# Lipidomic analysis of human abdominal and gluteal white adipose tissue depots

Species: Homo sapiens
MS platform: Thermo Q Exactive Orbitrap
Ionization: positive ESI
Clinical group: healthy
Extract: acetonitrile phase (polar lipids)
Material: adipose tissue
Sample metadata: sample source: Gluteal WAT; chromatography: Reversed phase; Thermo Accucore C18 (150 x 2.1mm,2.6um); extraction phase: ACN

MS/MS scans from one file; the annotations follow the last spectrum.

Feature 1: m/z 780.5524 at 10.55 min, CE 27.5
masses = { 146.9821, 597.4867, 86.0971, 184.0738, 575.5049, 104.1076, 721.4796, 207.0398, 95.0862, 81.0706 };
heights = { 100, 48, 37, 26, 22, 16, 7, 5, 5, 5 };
ion = ["C2H5NaO4P+", "", "C5H12N+", "", "C37H67O4+", "C5H14NO+", "C39H71NaO8P+", "C5H13NaO5P+", "C7H11+", "C6H9+"]
Feature 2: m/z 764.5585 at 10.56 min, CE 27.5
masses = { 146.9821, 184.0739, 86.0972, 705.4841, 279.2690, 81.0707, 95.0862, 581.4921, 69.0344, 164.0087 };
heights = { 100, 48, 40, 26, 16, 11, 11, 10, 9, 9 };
ion = ["C2H5NaO4P+", "", "C5H12N+", "C39H71NaO7P+", "C19H35O+", "C6H9+", "C7H11+", "", "C4H5O+", "C2H8NNaO4P+"]
Feature 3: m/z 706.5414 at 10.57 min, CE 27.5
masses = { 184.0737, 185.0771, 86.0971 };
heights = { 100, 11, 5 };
ion = ["C5H15NO4P+", "", "C5H12N+"]
Feature 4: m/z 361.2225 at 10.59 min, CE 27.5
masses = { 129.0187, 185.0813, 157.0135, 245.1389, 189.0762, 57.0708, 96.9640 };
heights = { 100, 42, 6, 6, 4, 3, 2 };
ion = ["C5H5O4+", "C9H13O4+", "C6H5O5+", "", "", "C4H9+ from *CCCC", ""]
Feature 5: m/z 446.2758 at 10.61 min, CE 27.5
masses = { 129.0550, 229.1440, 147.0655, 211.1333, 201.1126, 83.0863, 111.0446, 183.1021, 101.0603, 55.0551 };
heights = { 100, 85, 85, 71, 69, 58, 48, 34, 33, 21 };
ion = ["C6H9O3+", "C12H21O4+", "C6H11O4+", "C12H19O3+", "C10H17O4+", "C6H11+", "C6H7O2+", "C10H15O3+", "C5H9O2+", "C4H7+"]

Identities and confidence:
1 (780.5524): Ion C42H80NNaO8P+, likely [M+Na]+ of C42H80NO8P; structure open.
2 (764.5585): Ion C42H80NNaO7P+, likely [M+Na]+ of C42H80NO7P; structure open.
3 (706.5414): Ion C38H77NO8P+, likely [M+H]+ of C38H76NO8P; structure open.
4 (361.2225): Putatively Tributyl citrate (C18H32O7, [M+H]+): CCCCOC(=O)CC(O)(CC(=O)OCCCC)C(=O)OCCCC
5 (446.2758): Ion C22H40NO8+, likely [M+NH4]+ of C22H36O8; structure open.
Possible structures for C22H36O8 [M+NH4]+ (probability): 9% O=C1CCCCC(=O)OCCCCOC(=O)CCCCC(=O)OCCCCCCO1 (in silico); 4% CC1(C)COC(=O)CCCCC(=O)OCC(C)(C)COC(=O)CCCCC(=O)OC1; 3% O=C1CCCCCCC(=O)OCCCCOC(=O)CCCCC(=O)OCCCCO1 (in silico); 84% none of these
